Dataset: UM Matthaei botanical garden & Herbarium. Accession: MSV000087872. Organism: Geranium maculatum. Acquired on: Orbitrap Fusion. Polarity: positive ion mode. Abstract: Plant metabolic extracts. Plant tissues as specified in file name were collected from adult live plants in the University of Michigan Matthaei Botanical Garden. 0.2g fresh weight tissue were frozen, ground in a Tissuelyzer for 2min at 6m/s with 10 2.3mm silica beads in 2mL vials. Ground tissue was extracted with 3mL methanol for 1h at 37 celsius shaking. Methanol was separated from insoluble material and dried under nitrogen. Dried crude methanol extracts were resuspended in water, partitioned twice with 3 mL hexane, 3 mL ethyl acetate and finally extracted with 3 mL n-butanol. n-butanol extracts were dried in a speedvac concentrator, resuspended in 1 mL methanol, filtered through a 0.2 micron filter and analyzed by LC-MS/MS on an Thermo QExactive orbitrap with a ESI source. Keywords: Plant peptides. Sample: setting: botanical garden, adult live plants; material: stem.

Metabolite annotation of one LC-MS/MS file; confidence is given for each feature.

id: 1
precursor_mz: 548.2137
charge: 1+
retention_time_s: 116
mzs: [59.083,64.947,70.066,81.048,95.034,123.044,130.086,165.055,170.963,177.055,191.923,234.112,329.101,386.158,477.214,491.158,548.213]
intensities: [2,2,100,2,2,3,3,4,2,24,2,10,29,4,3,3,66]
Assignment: Likely formula C27H33NO11 ([M+H]+, ion C27H34NO11+). Class: Flavonoids. Confidence 0.97.
Fragment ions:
548.213 C27H34NO11+ precursor
329.101 C18H17O6+
234.112 C13H16NO3+
177.055 C10H9O3+
165.055 C9H9O3+
70.066 C4H8N+

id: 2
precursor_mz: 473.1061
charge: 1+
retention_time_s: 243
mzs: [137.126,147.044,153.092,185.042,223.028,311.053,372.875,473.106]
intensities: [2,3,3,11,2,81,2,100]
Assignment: The ion is C21H22NaO11+. Confidence 0.92.
Fragment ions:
473.106 C21H22NaO11+ precursor
311.053 C15H12NaO6+ (C6H10O5 lost)
185.042 C6H10NaO5+
147.044 C9H7O2+
Possible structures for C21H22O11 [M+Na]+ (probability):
Hovetrichoside C, O=C1c2c(OC3OC(CO)C(O)C(O)C3O)cc(O)cc2OC1(O)Cc1ccc(O)cc1 0.08
Maesopsin 6-glucopyranoside, O=C1c2c(O)cc(OC3OC(CO)C(O)C(O)C3O)cc2OC1(O)Cc1ccc(O)cc1 0.04
something else 0.88

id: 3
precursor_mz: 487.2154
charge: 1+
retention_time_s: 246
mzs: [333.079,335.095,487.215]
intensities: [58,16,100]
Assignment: Likely formula C21H36O11 ([M+Na]+, ion C21H36NaO11+). Class: Fatty Acyls. Confidence 0.99.
Fragment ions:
487.215 C21H36NaO11+ precursor
335.095 C11H20NaO10+ (C10H16O lost)
333.079 C11H18NaO10+ (C10H18O lost)
Possible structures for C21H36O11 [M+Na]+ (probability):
C=CC(C)(CCC=C(C)CO)OC1OC(COC2OCC(O)C(O)C2O)C(O)C(O)C1O 0.10
something else 0.90

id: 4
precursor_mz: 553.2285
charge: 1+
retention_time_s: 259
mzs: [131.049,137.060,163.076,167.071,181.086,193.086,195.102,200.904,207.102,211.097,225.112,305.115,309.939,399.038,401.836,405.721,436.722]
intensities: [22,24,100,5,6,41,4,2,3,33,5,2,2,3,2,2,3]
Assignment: The ion is C27H37O12+. Confidence 0.98.
Fragment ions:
225.112 C12H17O4+
211.097 C11H15O4+
193.086 C11H13O3+
181.086 C10H13O3+
167.071 C9H11O3+
163.076 C10H11O2+
137.060 C8H9O2+
131.049 C9H7O+

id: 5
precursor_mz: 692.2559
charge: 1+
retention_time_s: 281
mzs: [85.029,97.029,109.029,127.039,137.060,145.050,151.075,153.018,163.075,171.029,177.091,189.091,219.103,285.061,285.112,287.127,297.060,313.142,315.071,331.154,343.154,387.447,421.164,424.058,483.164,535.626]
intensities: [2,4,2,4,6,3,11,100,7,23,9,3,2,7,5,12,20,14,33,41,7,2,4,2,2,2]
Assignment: Likely formula C33H38O15 ([M+NH4]+, ion C33H42NO15+). Confidence 0.99.
Fragment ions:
421.164 C25H25O6+
343.154 C20H23O5+
331.154 C19H23O5+
315.071 C13H15O9+
313.142 C19H21O4+
297.060 C13H13O8+
285.112 C17H17O4+
285.061 C12H13O8+
177.091 C11H13O2+
171.029 C7H7O5+
163.075 C10H11O2+
153.018 C7H5O4+
151.075 C9H11O2+
137.060 C8H9O2+

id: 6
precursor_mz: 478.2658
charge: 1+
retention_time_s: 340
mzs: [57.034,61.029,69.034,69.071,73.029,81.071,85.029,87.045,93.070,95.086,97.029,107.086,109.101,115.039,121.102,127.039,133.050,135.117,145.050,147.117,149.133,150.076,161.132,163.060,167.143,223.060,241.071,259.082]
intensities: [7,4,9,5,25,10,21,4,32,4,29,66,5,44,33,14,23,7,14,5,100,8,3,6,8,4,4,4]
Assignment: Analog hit: [(1S,5R)-6,6-Dimethylbicyclo[3.1.1]hept-2-en-2-yl]methyl 6-O-alpha-L-arabinopyranosyl-beta-D-glucopyranoside | CC1(C)C2CC=C(COC3OC(COC4OCC(O)C(O)C4O)C(O)C(O)C3O)C1C2 | [M+NH4]+ | delta +14.0157 | +CH2. 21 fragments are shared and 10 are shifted. Formula C22H36O10, [M+NH4]+. Most simply one more CH2 (methylated form or homolog), position undetermined. The scaffold is a hypothesis.
Fragment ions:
259.082 C11H15O7+
241.071 C11H13O6+
223.060 C11H11O5+
167.143 C11H19O+
163.060 C6H11O5+
161.132 C12H17+
150.076 C5H12NO4+
149.133 C11H17+
147.117 C11H15+
145.050 C6H9O4+
135.117 C10H15+
133.050 C5H9O4+
127.039 C6H7O3+
121.102 C9H13+
115.039 C5H7O3+
107.086 C8H11+
97.029 C5H5O2+
93.070 C7H9+
87.045 C4H7O2+
85.029 C4H5O2+
73.029 C3H5O2+
69.071 C5H9+
69.034 C4H5O+
61.029 C2H5O2+
57.034 C3H5O+

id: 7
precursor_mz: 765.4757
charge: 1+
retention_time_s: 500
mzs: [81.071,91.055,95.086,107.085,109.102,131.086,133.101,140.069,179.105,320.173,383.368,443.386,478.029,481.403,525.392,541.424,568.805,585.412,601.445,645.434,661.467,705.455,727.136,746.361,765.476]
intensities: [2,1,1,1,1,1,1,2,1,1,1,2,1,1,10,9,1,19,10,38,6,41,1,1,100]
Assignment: Likely formula C40H70O12 ([M+Na]+, ion C40H70NaO12+). Class: Carboxylic acids and derivatives. Confidence 0.91.
Fragment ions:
765.476 C40H70NaO12+ precursor
705.455 C38H66NaO10+ (C2H4O2 lost)
585.412 C34H58NaO6+ (C6H12O6 lost)
525.392 C32H54NaO4+
443.386 C28H52NaO2+
